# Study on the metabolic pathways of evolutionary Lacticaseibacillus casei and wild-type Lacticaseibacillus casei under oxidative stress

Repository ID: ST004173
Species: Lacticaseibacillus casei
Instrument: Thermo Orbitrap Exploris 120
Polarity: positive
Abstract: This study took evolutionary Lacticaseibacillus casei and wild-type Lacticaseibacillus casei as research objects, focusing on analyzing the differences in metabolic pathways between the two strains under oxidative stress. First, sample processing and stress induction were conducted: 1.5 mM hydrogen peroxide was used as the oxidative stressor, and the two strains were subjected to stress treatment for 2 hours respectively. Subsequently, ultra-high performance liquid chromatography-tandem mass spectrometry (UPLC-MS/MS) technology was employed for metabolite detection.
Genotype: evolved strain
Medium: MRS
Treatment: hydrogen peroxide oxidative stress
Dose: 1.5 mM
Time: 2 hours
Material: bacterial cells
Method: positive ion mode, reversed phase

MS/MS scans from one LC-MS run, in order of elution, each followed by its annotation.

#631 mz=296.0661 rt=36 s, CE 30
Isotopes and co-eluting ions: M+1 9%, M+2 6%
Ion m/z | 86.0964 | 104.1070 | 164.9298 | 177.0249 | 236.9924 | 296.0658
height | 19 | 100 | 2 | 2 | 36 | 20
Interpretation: Best structure, with high confidence: Glycero-3-phosphocholine, C[N+](C)(C)CCOP(=O)([O-])OCC(O)CO (C8H20NO6P, [M+K]+). (p = 0.95).
Peaks: 296.0658 = C8H20KNO6P+ (precursor); 236.9924 = C5H11KO6P+ from *CCOP(=O)([O-])OCC(O)CO; 104.1070 = C5H14NO+ choline; 86.0964 = C5H12N+
Candidates for C8H20NO6P [M+K]+, with the chance of each: Glycero-3-phosphocholine, C[N+](C)(C)CCOP(=O)([O-])OCC(O)CO, p=95%; other, p=5%

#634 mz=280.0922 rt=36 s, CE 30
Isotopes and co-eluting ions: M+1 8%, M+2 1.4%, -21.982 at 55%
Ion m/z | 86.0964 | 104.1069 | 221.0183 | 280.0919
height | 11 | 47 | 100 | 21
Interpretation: Best structure, with high confidence: Glycero-3-phosphocholine, C[N+](C)(C)CCOP(=O)([O-])OCC(O)CO (C8H20NO6P, [M+Na]+). (p = 0.98).
Peaks: 280.0919 = C8H20NNaO6P+ (precursor); 221.0183 = C5H11NaO6P+ from *CCOP(=O)([O-])OCC(O)CO; 104.1069 = C5H14NO+ choline; 86.0964 = C5H12N+
Candidates for C8H20NO6P [M+Na]+, with the chance of each: Glycero-3-phosphocholine, C[N+](C)(C)CCOP(=O)([O-])OCC(O)CO, p=98%; other, p=2%

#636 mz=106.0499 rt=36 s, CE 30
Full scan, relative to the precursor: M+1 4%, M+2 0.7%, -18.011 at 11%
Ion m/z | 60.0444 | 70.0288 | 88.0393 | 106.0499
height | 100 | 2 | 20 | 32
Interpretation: Best structure, with high confidence: SERINE, NC(CO)C(=O)O (C3H7NO3, [M+H]+). Likely class: Carboxylic acids and derivatives. (p = 0.92).
Peaks: 106.0499 = C3H8NO3+ (precursor); 88.0393 = C3H6NO2+ (H2O lost); 60.0444 = C2H6NO+ (CH2O2 lost)
Candidates for C3H7NO3 [M+H]+, with the chance of each: SERINE, NC(CO)C(=O)O, p=92%; other, p=8%

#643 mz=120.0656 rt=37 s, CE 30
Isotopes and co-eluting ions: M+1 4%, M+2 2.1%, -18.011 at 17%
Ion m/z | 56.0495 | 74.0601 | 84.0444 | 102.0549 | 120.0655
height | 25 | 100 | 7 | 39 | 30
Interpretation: Composition C4H10NO3+; not identified further. (p = 1.00).
Peaks: 120.0655 = C4H10NO3+ (precursor); 102.0549 = C4H8NO2+ (H2O lost); 84.0444 = C4H6NO+ (2 H2O lost); 74.0601 = C3H8NO+ (CH2O2 lost); 56.0495 = C3H6N+ (CH2O2 + H2O lost)

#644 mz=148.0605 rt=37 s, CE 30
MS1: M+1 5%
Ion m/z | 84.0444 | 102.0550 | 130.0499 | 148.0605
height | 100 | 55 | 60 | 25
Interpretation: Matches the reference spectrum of glutamic acid. Formula C5H9NO4, ion [M+H]+, structure C(=O)(O)CCC(N)C(=O)O.
Peaks: 148.0605 = C5H10NO4+ (precursor); 130.0499 = C5H8NO3+ (H2O lost); 102.0550 = C4H8NO2+ (CH2O2 lost); 84.0444 = C4H6NO+ (CH2O2 + H2O lost)

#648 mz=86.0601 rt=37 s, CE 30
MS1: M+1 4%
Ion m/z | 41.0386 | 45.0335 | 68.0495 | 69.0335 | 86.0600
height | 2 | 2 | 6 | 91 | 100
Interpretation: Composition C4H8NO+; not identified further. (p = 1.00).
Peaks: 86.0600 = C4H8NO+ (precursor); 69.0335 = C4H5O+ (NH3 lost); 68.0495 = C4H6N+ (H2O lost)

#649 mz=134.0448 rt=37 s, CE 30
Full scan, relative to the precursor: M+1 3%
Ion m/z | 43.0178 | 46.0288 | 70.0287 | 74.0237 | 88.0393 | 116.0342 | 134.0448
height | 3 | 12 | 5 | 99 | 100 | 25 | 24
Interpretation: Putatively Aspartic acid (C4H7NO4, [M+H]+): NC(CC(=O)O)C(=O)O.
Peaks: 134.0448 = C4H8NO4+ (precursor); 116.0342 = C4H6NO3+ (H2O lost); 88.0393 = C3H6NO2+ (CH2O2 lost); 74.0237 = C2H4NO2+ (C2H4O2 lost); 70.0287 = C3H4NO+ (CH2O2 + H2O lost); 46.0288 = CH4NO+ (C3H4O3 lost); 43.0178 = C2H3O+ (C2H5NO3 lost)

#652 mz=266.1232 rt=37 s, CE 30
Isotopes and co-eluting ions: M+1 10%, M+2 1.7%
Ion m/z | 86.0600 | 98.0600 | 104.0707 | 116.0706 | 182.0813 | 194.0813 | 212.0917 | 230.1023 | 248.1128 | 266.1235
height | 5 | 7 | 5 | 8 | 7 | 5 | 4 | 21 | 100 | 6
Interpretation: Level 3: related to the [M+H]+ ion of a known compound, O=CC(NCC(O)CO)C(O)C(O)C(O)CO, with +C (+12.0000 Da). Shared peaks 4, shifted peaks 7. Ion C10H20NO7+, neutral C10H19NO7. The link is tentative.
Peaks: 266.1235 = C10H20NO7+ (precursor); 248.1128 = C10H18NO6+ (H2O lost); 230.1023 = C10H16NO5+ (2 H2O lost); 212.0917 = C10H14NO4+ (3 H2O lost); 194.0813 = C10H12NO3+ (H8O4 lost); 182.0813 = C9H12NO3+ (CH8O4 lost); 116.0706 = C5H10NO2+; 104.0707 = C4H10NO2+; 98.0600 = C5H8NO+; 86.0600 = C4H8NO+

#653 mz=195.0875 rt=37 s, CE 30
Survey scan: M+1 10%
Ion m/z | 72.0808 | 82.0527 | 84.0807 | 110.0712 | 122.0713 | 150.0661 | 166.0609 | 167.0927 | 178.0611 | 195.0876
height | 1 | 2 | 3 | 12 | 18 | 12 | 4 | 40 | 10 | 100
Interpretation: Composition C8H11N4O2+; not identified further. (p = 1.00).
Peaks: 195.0876 = C8H11N4O2+ (precursor); 178.0611 = C8H8N3O2+ (NH3 lost); 167.0927 = C7H11N4O+ (CO lost); 166.0609 = C7H8N3O2+ (CH3N lost); 150.0661 = C7H8N3O+ (CH3NO lost); 122.0713 = C6H8N3+ (C2H3NO2 lost); 110.0712 = C5H8N3+ (C3H3NO2 lost); 84.0807 = C5H10N+

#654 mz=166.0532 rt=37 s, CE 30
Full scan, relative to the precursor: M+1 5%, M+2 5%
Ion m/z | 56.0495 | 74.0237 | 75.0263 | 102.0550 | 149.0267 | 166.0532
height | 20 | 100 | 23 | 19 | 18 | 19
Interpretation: Level 2: Methionine sulfoxide | C5H11NO3S | [M+H]+ | CS(=O)CCC(N)C(=O)O.
Peaks: 166.0532 = C5H12NO3S+ (precursor); 149.0267 = C5H9O3S+ (NH3 lost); 102.0550 = C4H8NO2+ from *CCC(N)C(=O)O; 74.0237 = C2H4NO2+ (C3H8OS lost); 56.0495 = C3H6N+

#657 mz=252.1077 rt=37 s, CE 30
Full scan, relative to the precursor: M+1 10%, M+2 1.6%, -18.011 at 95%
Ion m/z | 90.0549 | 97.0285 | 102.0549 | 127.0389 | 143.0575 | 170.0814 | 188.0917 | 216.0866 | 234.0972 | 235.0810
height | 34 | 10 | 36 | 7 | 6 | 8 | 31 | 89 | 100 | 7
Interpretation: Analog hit: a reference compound | CC(C)CC(NC(C=O)C(O)C(O)C(O)CO)C(=O)O | [M+H]+ | delta -42.0470 | -C3H6. (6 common, 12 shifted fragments) So [M+H]+ of C9H17NO7. Treat the relationship as a lead only.
Peaks: 234.0972 = C9H16NO6+ (H2O lost); 216.0866 = C9H14NO5+ (2 H2O lost); 188.0917 = C8H14NO4+ (CH2O2 + H2O lost); 170.0814 = C8H12NO3+ (CH6O4 lost); 127.0389 = C6H7O3+; 97.0285 = C5H5O2+; 90.0549 = C3H8NO2+

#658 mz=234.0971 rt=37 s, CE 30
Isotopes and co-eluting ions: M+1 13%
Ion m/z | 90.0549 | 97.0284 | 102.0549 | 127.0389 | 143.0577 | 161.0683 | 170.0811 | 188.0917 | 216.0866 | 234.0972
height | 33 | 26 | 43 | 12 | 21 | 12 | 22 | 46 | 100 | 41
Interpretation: Composition C9H16NO6+; not identified further. (p = 1.00).
Peaks: 234.0972 = C9H16NO6+ (precursor); 216.0866 = C9H14NO5+ (H2O lost); 188.0917 = C8H14NO4+ (CH2O2 lost); 170.0811 = C8H12NO3+ (CH2O2 + H2O lost); 127.0389 = C6H7O3+; 102.0549 = C4H8NO2+; 97.0284 = C5H5O2+; 90.0549 = C3H8NO2+

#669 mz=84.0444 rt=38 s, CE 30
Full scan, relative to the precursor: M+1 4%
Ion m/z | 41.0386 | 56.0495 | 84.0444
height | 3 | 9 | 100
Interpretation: Composition C4H6NO+; not identified further. May be an in-source fragment. (p = 1.00).
Peaks: 84.0444 = C4H6NO+ (precursor); 56.0495 = C3H6N+ (CO lost); 41.0386 = C3H5+ (HNCO lost)

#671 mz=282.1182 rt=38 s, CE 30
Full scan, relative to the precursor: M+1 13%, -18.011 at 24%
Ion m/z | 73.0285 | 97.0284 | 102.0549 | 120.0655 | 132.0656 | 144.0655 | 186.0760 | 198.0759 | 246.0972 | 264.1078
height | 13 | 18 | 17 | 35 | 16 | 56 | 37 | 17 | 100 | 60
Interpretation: Ion C10H20NO8+, likely [M+H]+ of C10H19NO8; structure open. (p = 0.98).
Peaks: 264.1078 = C10H18NO7+ (H2O lost); 246.0972 = C10H16NO6+ (2 H2O lost); 198.0759 = C9H12NO4+ (CH8O4 lost); 186.0760 = C8H12NO4+ (C2H8O4 lost); 144.0655 = C6H10NO3+; 132.0656 = C5H10NO3+; 120.0655 = C4H10NO3+; 102.0549 = C4H8NO2+; 97.0284 = C5H5O2+; 73.0285 = C3H5O2+
Candidates for C10H19NO8 [M+H]+, with the chance of each: CC(O)C(NCC1(O)OCC(O)C(O)C1O)C(=O)O, p=9%; CC(O)C(NCC(=O)C(O)C(O)C(O)CO)C(=O)O, p=6%; CC(O)C(NC(C=O)C(O)C(O)C(O)CO)C(=O)O (in silico), p=6%; N-(1-Deoxy-1-fructosyl)threonine, CC(O)C(NCC1(O)OC(CO)C(O)C1O)C(=O)O, p=4%; other, p=75%

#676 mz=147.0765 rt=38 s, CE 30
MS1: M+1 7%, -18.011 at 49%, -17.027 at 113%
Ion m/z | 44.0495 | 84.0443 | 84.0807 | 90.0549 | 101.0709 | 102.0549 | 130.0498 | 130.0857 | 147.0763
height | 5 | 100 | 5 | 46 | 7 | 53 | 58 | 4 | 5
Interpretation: Ion C5H11N2O3+, likely [M+H]+ of C5H10N2O3; structure open. (p = 0.94).
Peaks: 147.0763 = C5H11N2O3+ (precursor); 130.0498 = C5H8NO3+ (NH3 lost); 102.0549 = C4H8NO2+ (CH3NO lost); 101.0709 = C4H9N2O+ (CH2O2 lost); 90.0549 = C3H8NO2+ (C2H3NO lost); 84.0443 = C4H6NO+ (CH5NO2 lost); 44.0495 = C2H6N+
Candidates for C5H10N2O3 [M+H]+, with the chance of each: Glycyl-Alanine, CC(NC(=O)CN)C(=O)O, p=7%; Glutamine, NC(=O)CCC(N)C(=O)O, p=5%; other, p=88%

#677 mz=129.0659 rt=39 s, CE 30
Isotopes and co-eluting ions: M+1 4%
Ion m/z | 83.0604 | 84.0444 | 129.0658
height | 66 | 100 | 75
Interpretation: Composition C5H9N2O2+; not identified further. (p = 1.00).
Peaks: 129.0658 = C5H9N2O2+ (precursor); 84.0444 = C4H6NO+ (CH3NO lost); 83.0604 = C4H7N2+ (CH2O2 lost)

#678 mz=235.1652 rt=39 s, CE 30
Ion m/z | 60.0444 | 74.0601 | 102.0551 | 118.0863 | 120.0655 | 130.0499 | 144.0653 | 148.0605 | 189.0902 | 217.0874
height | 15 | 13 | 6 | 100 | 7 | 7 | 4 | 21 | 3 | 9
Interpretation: Composition C10H23N2O4+; not identified further. Likely class: Carboxylic acids and derivatives. (p = 1.00).
Peaks: 148.0605 = C5H10NO4+ (C5H13N lost); 120.0655 = C4H10NO3+; 118.0863 = C5H12NO2+; 102.0551 = C4H8NO2+; 74.0601 = C3H8NO+; 60.0444 = C2H6NO+

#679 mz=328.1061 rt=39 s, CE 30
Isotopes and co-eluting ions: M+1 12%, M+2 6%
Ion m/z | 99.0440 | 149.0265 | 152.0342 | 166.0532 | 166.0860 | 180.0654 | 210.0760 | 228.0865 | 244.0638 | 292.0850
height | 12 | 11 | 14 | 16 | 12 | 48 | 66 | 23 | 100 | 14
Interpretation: Ion C11H22NO8S+, likely [M+H]+ of C11H21NO8S; structure open. (p = 0.92).
Peaks: 292.0850 = C11H18NO6S+ (2 H2O lost); 244.0638 = C10H14NO4S+ (CH8O4 lost); 228.0865 = C10H14NO5+; 210.0760 = C10H12NO4+; 180.0654 = C9H10NO3+; 166.0860 = C9H12NO2+; 166.0532 = C5H12NO3S+; 152.0342 = C7H6NO3+; 149.0265 = C5H9O3S+; 99.0440 = C5H7O2+
Candidates for C11H21NO8S [M+H]+, with the chance of each: CS(=O)CCC(NCC(=O)C(O)C(O)C(O)CO)C(=O)O (in silico), p=13%; other, p=87%

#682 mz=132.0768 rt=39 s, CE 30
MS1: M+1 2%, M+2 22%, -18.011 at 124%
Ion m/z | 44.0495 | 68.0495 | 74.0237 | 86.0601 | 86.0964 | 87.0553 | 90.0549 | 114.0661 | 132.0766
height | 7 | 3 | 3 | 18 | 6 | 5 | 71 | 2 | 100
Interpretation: Neutral formula C4H9N3O2 ([M+H]+); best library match Creatine, SMILES CN(CC(=O)O)C(=N)N.
Peaks: 132.0766 = C4H10N3O2+ (precursor); 114.0661 = C4H8N3O+ (H2O lost); 90.0549 = C3H8NO2+ (CH2N2 lost); 87.0553 = C3H7N2O+ (CH3NO lost)

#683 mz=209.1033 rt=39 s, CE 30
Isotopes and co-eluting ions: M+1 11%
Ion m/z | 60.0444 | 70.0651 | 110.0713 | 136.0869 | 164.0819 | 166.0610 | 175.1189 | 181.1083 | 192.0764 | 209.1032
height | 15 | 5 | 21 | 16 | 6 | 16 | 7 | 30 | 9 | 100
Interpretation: Composition C9H13N4O2+; not identified further. (p = 1.00).
Peaks: 209.1032 = C9H13N4O2+ (precursor); 192.0764 = C9H10N3O2+ (NH3 lost); 181.1083 = C8H13N4O+ (CO lost); 166.0610 = C7H8N3O2+ (C2H5N lost); 164.0819 = C8H10N3O+ (CH3NO lost); 136.0869 = C7H10N3+ (C2H3NO2 lost); 110.0713 = C5H8N3+ (C4H5NO2 lost); 70.0651 = C4H8N+; 60.0444 = C2H6NO+

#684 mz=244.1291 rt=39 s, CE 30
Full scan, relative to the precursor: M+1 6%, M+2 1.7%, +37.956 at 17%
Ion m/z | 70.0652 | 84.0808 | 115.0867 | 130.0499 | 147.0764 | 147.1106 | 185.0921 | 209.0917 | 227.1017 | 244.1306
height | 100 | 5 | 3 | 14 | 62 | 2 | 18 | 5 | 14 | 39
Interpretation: Composition C10H18N3O4+; not identified further. (p = 1.00).
Peaks: 244.1306 = C10H18N3O4+ (precursor); 227.1017 = C10H15N2O4+ (NH3 lost); 209.0917 = C10H13N2O3+ (H2O + NH3 lost); 185.0921 = C8H13N2O3+ (C2H5NO lost); 147.0764 = C5H11N2O3+ (C5H7NO lost); 130.0499 = C5H8NO3+; 84.0808 = C5H10N+; 70.0652 = C4H8N+

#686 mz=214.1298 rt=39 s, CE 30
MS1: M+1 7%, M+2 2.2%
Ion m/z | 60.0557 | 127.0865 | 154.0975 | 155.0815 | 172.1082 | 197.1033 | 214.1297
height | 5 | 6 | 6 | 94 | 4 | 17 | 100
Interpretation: Ion C8H16N5O2+, likely [M+H]+ of C8H15N5O2; structure open. (p = 1.00).
Peaks: 214.1297 = C8H16N5O2+ (precursor); 197.1033 = C8H13N4O2+ (NH3 lost); 172.1082 = C7H14N3O2+ (CH2N2 lost); 155.0815 = C7H11N2O2+ (CH5N3 lost); 154.0975 = C7H12N3O+ (CH4N2O lost); 127.0865 = C6H11N2O+ (C2H5N3O lost)
Candidates for C8H15N5O2 [M+H]+, with the chance of each: 2-[3-[(2S)-3,6-dioxopiperazin-2-yl]propyl]guanidine, NC(N)=NCCCC1NC(=O)CNC1=O, p=43%; CC1(C)C(=O)NC(=O)N1CCN=C(N)N, p=3%; CN1C(=O)CNC(=O)C1CCN=C(N)N (in silico), p=3%; other, p=51%

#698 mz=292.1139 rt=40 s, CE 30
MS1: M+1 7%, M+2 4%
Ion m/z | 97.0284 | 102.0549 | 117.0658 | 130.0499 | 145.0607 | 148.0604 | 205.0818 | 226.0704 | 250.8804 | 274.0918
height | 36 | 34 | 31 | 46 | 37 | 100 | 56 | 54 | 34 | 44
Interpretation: Ion C10H18N3O7+, likely [M+H]+ of C10H17N3O7; structure open. (p = 1.00).
Peaks: 205.0818 = C7H13N2O5+ (C3H5NO2 lost); 148.0604 = C5H10NO4+; 145.0607 = C5H9N2O3+; 130.0499 = C5H8NO3+; 117.0658 = C4H9N2O2+; 102.0549 = C4H8NO2+; 97.0284 = C5H5O2+
Candidates for C10H17N3O7 [M+H]+, with the chance of each: Ser-Gly-Glu, NC(CO)C(=O)NCC(=O)NC(CCC(=O)O)C(=O)O, p=48%; other, p=52%

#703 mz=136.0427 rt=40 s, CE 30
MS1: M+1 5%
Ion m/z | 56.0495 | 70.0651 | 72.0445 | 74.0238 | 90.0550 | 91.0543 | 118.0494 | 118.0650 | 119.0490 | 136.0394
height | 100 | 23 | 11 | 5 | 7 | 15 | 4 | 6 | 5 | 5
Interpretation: Composition C4H10NO2S+; not identified further. May be an in-source fragment. (p = 1.00).
Peaks: 90.0550 = C3H8NO2+ (CH2S lost); 74.0238 = C2H4NO2+ (C2H6S lost); 72.0445 = C3H6NO+ (CH4OS lost); 70.0651 = C4H8N+ (H2O2S lost); 56.0495 = C3H6N+ (CH4O2S lost)

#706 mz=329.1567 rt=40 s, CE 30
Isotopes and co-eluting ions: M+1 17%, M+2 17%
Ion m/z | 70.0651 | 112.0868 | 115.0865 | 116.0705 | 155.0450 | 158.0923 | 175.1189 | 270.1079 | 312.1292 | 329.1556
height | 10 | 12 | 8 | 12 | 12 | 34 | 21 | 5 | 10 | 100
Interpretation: Ion C12H21N6O5+, likely [M+H]+ of C12H20N6O5; structure open. (p = 0.93).
Peaks: 329.1556 = C12H21N6O5+ (precursor); 312.1292 = C12H18N5O5+ (NH3 lost); 270.1079 = C11H16N3O5+ (CH5N3 lost); 175.1189 = C6H15N4O2+; 158.0923 = C6H12N3O2+; 155.0450 = C6H7N2O3+; 116.0705 = C5H10NO2+; 115.0865 = C5H11N2O+; 112.0868 = C5H10N3+; 70.0651 = C4H8N+

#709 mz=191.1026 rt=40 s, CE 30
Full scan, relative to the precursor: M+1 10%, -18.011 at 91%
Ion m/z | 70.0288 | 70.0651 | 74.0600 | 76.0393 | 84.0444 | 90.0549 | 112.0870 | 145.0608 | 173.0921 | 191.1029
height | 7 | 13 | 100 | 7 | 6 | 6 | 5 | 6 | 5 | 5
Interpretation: Ion C7H15N2O4+, likely [M+H]+ of C7H14N2O4; structure open. (p = 0.97).
Peaks: 191.1029 = C7H15N2O4+ (precursor); 173.0921 = C7H13N2O3+ (H2O lost); 145.0608 = C5H9N2O3+ (C2H6O lost); 90.0549 = C3H8NO2+; 84.0444 = C4H6NO+; 76.0393 = C2H6NO2+; 74.0600 = C3H8NO+; 70.0651 = C4H8N+; 70.0288 = C3H4NO+
Candidates for C7H14N2O4 [M+H]+, with the chance of each: H-thr-ala-oh, CC(NC(=O)C(N)C(C)O)C(=O)O, p=41%; alanyl-threonine, CC(N)C(=O)NC(C(=O)O)C(C)O, p=8%; other, p=51%

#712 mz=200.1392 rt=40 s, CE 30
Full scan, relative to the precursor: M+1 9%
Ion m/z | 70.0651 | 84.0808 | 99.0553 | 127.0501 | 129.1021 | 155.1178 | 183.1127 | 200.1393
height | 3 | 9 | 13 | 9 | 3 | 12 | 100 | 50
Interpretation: Composition C9H18N3O2+; not identified further. (p = 1.00).
Peaks: 200.1393 = C9H18N3O2+ (precursor); 183.1127 = C9H15N2O2+ (NH3 lost); 155.1178 = C8H15N2O+ (CH3NO lost); 127.0501 = C5H7N2O2+ (C4H11N lost); 99.0553 = C4H7N2O+; 84.0808 = C5H10N+
Candidates for C9H17N3O2 [M+H]+, with the chance of each: 3-(4-aminobutyl)-6-methylpiperazine-2,5-dione, CC1NC(=O)C(CCCCN)NC1=O, p=42%; other, p=58%

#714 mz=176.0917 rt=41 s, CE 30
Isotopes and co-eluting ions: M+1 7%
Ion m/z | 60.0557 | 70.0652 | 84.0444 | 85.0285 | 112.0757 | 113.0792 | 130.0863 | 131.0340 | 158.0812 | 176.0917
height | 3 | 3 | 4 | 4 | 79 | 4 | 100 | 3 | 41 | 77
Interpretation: Level 2: C7H13NO4 | [M+H]+ | CCNC(CCC(=O)O)C(=O)O.
Peaks: 176.0917 = C7H14NO4+ (precursor); 158.0812 = C7H12NO3+ (H2O lost); 131.0340 = C5H7O4+ (C2H7N lost); 130.0863 = C6H12NO2+ (CH2O2 lost); 112.0757 = C6H10NO+ (CH2O2 + H2O lost); 85.0285 = C4H5O2+ (C3H9NO2 lost); 84.0444 = C4H6NO+ (C3H8O3 lost)

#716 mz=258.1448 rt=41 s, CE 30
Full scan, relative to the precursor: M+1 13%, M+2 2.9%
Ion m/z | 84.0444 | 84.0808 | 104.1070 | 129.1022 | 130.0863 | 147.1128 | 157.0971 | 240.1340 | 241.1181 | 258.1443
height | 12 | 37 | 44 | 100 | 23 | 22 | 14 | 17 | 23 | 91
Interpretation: Composition C11H20N3O4+; not identified further. Likely class: Carboxylic acids and derivatives. (p = 0.99).
Peaks: 258.1443 = C11H20N3O4+ (precursor); 241.1181 = C11H17N2O4+ (NH3 lost); 240.1340 = C11H18N3O3+ (H2O lost); 157.0971 = C7H13N2O2+; 147.1128 = C6H15N2O2+; 130.0863 = C6H12NO2+; 129.1022 = C6H13N2O+; 104.1070 = C5H14NO+; 84.0808 = C5H10N+; 84.0444 = C4H6NO+

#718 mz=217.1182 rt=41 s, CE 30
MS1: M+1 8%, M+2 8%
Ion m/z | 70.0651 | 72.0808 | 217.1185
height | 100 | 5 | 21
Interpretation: Ion C9H17N2O4+, likely [M+H]+ of C9H16N2O4; structure open. (p = 1.00).
Peaks: 217.1185 = C9H17N2O4+ (precursor); 72.0808 = C4H10N+; 70.0651 = C4H8N+
Candidates for C9H16N2O4 [M+H]+, with the chance of each: prolylthreonine, CC(O)C(NC(=O)C1CCCN1)C(=O)O, p=47%; H-thr-pro-oh, CC(O)C(N)C(=O)N1CCCC1C(=O)O, p=4%; other, p=49%
